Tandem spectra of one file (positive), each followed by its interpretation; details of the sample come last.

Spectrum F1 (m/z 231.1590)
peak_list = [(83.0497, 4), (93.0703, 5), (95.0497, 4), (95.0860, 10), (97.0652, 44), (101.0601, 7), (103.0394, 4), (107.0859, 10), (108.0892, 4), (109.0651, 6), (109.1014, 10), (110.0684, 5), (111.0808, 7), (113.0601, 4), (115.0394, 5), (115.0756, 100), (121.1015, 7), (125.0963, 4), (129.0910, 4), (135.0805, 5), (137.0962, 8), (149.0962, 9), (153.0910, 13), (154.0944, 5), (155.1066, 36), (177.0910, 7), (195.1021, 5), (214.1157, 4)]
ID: Peaks explained: 155.1066 C9H15O2+, 153.0910 C9H13O2+, 115.0756 C6H11O2+, 97.0652 C6H9O+. C12H23O4+; most likely C12H22O4 as [M+H]+. No structure assigned. Retention time: 220 s.

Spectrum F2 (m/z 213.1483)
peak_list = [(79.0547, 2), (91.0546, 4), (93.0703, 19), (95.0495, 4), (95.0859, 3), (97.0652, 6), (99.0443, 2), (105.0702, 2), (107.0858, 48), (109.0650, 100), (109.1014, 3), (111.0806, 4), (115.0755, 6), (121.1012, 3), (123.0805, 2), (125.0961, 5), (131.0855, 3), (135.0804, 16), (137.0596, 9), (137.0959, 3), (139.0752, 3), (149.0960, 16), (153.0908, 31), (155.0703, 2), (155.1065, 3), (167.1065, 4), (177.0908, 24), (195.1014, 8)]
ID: Peaks explained: 153.0908 C9H13O2+, 109.0650 C7H9O+, 107.0858 C8H11+. C12H21O3+; most likely C12H20O3 as [M+H]+. No structure assigned. Retention time: 222 s.

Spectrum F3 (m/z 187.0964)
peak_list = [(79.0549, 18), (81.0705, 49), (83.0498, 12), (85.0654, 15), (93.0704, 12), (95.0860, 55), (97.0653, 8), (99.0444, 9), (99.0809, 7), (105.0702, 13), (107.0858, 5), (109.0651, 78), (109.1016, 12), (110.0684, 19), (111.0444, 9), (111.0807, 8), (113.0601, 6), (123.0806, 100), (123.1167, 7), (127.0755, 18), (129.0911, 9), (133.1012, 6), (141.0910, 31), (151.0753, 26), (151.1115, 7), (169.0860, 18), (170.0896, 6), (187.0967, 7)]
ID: Fragments: 109.0651 C7H9O+, 95.0860 C7H11+. The ion is C9H15O4+. Retention time: 223 s.

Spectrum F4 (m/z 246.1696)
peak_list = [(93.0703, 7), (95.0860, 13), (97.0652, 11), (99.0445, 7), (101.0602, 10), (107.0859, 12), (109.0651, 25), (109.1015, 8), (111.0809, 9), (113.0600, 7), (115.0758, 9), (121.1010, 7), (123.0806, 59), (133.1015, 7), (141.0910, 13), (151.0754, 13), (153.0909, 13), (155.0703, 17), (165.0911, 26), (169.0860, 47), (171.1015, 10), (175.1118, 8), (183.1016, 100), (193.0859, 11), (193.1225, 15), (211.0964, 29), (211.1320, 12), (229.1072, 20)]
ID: Assigned ions: 183.1016 C10H15O3+, 169.0860 C9H13O3+, 165.0911 C10H13O2+. C12H24NO4+; most likely C12H20O4 as [M+NH4]+. No structure assigned. Retention time: 231 s.

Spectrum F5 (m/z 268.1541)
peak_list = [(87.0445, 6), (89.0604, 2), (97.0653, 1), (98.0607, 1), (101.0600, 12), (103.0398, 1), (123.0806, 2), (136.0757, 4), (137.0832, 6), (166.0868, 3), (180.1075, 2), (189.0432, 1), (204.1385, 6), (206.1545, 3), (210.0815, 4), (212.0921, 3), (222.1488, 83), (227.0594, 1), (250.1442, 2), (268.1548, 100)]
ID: Fragments: 222.1488 C13H20NO2+, 204.1385 C13H18NO+, 136.0757 C8H10NO+, 101.0600 C5H9O2+, 87.0445 C4H7O2+. C14H22NO4+; most likely C14H21NO4 as [M+H]+. No structure assigned. Likely class: Carboxylic acids and derivatives. Retention time: 231 s.

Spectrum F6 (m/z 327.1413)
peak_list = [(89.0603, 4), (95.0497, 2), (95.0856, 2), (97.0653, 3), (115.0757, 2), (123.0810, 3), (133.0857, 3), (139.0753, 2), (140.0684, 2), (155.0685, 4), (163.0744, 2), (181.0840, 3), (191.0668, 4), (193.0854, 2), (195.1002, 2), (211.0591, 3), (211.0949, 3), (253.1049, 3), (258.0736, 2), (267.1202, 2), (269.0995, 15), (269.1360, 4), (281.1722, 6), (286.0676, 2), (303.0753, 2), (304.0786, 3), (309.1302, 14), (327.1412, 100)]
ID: Assigned ions: 269.1360 C12H22NaO5+, 269.0995 C11H18NaO6+, 155.0685 C6H12NaO3+. C14H24NaO7+; most likely C14H24O7 as [M+Na]+. No structure assigned. Retention time: 233 s.

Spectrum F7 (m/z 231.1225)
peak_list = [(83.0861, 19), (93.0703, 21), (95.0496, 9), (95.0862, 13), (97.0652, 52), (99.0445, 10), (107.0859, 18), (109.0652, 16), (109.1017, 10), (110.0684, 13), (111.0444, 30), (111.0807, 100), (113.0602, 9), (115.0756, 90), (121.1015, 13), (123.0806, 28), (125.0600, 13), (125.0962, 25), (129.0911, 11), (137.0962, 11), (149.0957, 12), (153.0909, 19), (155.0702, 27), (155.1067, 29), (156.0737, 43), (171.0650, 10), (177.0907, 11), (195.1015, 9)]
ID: Assigned ions: 155.1067 C9H15O2+, 155.0702 C8H11O3+, 115.0756 C6H11O2+, 111.0807 C7H11O+, 111.0444 C6H7O2+, 97.0652 C6H9O+. C11H19O5+; most likely C11H18O5 as [M+H]+. No structure assigned. Retention time: 235 s.

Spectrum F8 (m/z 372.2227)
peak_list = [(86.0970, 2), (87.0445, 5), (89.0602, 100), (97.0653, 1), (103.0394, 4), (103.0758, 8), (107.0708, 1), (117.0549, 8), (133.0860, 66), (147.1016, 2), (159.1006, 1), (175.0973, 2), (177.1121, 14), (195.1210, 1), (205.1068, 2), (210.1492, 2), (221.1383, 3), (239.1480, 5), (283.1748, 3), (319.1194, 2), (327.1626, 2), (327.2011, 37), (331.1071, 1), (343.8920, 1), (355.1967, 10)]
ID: Peaks explained: 355.1967 C15H31O9+, 327.2011 C14H31O8+, 177.1121 C8H17O4+, 133.0860 C6H13O3+, 117.0549 C5H9O3+, 89.0602 C4H9O2+. C15H34NO9+; most likely C15H30O9 as [M+NH4]+. No structure assigned. Likely class: Carboxylic acids and derivatives. Retention time: 235 s.
Structure candidates for C15H30O9 [M+NH4]+, most likely first: O=C(O)CCOCCOCCOCCOCCOCCOCCO (43%); COC(=O)COCCOCCOCCOCCOCCOCCO (9%); something else (48%)

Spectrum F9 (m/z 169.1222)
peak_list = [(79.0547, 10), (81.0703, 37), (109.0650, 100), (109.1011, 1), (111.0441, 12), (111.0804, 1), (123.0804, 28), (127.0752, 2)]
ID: Assigned ions: 111.0441 C6H7O2+, 109.0650 C7H9O+, 81.0703 C6H9+, 79.0547 C6H7+. The ion is C10H17O2+. Retention time: 237 s.

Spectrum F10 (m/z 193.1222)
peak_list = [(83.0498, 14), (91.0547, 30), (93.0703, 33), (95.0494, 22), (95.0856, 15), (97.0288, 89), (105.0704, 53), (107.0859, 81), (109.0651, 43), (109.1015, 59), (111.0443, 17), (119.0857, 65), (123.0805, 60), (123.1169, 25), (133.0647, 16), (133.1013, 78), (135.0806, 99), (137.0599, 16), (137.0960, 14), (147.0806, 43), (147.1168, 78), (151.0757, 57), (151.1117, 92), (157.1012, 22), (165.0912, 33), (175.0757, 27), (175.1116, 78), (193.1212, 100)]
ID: Main product ions: 151.1117 C10H15O+, 135.0806 C9H11O+, 107.0859 C8H11+, 97.0288 C5H5O2+. The ion is C12H17O2+. Retention time: 238 s.

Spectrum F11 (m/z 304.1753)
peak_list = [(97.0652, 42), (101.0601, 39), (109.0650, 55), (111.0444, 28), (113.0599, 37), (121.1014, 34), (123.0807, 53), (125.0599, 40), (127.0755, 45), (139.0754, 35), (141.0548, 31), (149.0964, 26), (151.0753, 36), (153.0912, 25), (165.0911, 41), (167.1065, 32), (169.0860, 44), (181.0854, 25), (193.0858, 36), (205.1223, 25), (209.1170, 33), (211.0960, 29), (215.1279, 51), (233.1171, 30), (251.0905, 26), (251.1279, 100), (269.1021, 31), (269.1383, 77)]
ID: The ion is C14H26NO6+. Retention time: 239 s.

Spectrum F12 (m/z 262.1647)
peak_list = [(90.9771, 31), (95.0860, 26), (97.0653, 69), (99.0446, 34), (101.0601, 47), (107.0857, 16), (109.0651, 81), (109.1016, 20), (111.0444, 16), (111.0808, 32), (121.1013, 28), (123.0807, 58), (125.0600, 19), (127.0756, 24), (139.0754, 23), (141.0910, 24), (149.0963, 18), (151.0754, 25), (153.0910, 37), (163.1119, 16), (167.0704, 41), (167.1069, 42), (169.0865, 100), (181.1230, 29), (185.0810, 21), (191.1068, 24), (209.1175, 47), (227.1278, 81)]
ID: Fragments: 227.1278 C12H19O4+, 169.0865 C9H13O3+, 109.0651 C7H9O+, 97.0653 C6H9O+. C12H24NO5+; most likely C12H20O5 as [M+NH4]+. No structure assigned. Retention time: 241 s.

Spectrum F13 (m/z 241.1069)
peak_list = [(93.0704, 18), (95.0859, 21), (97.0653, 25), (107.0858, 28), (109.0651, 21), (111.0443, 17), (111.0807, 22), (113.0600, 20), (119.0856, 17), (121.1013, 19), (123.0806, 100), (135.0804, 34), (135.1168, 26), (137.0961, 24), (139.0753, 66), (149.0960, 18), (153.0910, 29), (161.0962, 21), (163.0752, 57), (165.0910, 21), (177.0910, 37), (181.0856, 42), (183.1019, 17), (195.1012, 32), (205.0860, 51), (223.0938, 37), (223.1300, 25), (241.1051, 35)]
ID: Fragment formulas: 205.0860 C12H13O3+, 195.1012 C11H15O3+, 181.0856 C10H13O3+, 177.0910 C11H13O2+, 163.0752 C10H11O2+, 135.0804 C9H11O+. The ion is C12H17O5+. Retention time: 244 s.

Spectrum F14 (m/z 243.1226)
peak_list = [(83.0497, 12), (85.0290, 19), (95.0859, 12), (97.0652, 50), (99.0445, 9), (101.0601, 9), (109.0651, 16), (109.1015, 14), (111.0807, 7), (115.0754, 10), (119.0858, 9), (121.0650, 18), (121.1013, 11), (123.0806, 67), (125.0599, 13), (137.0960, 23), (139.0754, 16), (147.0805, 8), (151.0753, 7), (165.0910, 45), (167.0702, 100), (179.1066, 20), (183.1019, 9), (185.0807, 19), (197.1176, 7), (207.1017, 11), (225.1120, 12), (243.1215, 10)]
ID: Main product ions: 179.1066 C11H15O2+, 167.0702 C9H11O3+, 165.0910 C10H13O2+, 97.0652 C6H9O+. The ion is C12H19O5+. Retention time: 244 s.

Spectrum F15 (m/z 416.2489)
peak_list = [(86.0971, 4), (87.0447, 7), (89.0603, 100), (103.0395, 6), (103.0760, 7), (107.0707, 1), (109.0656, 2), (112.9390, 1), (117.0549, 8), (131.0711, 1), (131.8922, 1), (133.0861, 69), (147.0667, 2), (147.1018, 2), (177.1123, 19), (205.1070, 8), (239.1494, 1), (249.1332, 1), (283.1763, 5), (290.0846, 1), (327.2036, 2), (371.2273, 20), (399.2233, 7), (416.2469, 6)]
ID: Peaks explained: 371.2273 C16H35O9+, 133.0861 C6H13O3+, 89.0603 C4H9O2+. C17H38NO10+; most likely C17H34O10 as [M+NH4]+. No structure assigned. Retention time: 252 s.
Structure candidates for C17H34O10 [M+NH4]+, most likely first: O=COCCOCCOCCOCCOCCOCCOCCOCCO (in silico) (20%); something else (80%)

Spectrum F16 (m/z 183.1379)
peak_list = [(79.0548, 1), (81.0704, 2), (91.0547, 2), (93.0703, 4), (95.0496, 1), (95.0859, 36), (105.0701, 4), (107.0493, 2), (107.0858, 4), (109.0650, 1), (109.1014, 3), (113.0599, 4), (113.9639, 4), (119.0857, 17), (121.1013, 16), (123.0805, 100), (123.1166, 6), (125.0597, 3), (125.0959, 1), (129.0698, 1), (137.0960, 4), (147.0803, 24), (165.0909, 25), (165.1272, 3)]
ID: Assigned ions: 119.0857 C9H11+, 95.0859 C7H11+. C11H19O2+; most likely C11H18O2 as [M+H]+. No structure assigned. Retention time: 253 s.

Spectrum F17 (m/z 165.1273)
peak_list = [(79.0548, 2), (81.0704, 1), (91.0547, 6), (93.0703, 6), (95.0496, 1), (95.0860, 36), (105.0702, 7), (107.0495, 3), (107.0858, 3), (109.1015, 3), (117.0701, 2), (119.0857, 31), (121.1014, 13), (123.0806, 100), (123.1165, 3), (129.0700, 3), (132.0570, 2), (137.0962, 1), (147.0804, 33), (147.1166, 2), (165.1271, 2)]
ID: Main product ions: 119.0857 C9H11+, 105.0702 C8H9+, 95.0860 C7H11+, 93.0703 C7H9+, 91.0547 C7H7+. The ion is C11H17O+. Retention time: 253 s.

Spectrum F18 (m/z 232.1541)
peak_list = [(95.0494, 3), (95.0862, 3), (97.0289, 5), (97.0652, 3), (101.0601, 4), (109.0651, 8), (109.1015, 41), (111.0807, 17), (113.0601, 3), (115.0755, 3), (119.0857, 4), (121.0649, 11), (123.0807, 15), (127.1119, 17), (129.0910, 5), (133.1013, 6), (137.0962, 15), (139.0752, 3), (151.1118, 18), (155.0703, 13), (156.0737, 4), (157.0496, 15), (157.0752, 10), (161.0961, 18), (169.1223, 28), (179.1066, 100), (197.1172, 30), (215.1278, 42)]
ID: Fragments: 215.1278 C11H19O4+, 197.1172 C11H17O3+, 179.1066 C11H15O2+, 109.1015 C8H13+. The ion is C11H22NO4+. Retention time: 254 s.

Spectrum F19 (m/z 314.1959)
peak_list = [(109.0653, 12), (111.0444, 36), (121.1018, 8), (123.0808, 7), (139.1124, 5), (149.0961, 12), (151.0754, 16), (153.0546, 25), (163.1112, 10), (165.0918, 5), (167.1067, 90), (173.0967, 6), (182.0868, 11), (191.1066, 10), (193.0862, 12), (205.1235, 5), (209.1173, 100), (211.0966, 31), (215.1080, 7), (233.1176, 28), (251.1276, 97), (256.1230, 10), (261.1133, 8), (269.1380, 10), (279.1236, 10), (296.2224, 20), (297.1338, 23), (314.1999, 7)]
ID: Fragments: 251.1276 C14H19O4+, 233.1176 C14H17O3+, 211.0966 C11H15O4+, 209.1173 C12H17O3+, 167.1067 C10H15O2+, 111.0444 C6H7O2+. The ion is C16H28NO5+. Retention time: 257 s.

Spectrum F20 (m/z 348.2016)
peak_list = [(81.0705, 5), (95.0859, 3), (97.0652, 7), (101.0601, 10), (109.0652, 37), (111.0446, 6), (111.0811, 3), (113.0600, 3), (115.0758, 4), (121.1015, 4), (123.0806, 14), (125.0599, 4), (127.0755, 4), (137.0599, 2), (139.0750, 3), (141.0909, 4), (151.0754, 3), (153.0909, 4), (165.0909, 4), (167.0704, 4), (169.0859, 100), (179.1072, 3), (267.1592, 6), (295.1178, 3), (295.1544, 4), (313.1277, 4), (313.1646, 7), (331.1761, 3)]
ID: C16H30NO7+; most likely C16H26O7 as [M+NH4]+. No structure assigned. Retention time: 258 s.

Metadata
Instrument: Q Exactive
Run details: method: IODA acquisition, positive mode; run type: blank
Dataset: IODA Seawater Metabolomics from California Redtide 2020
MassIVE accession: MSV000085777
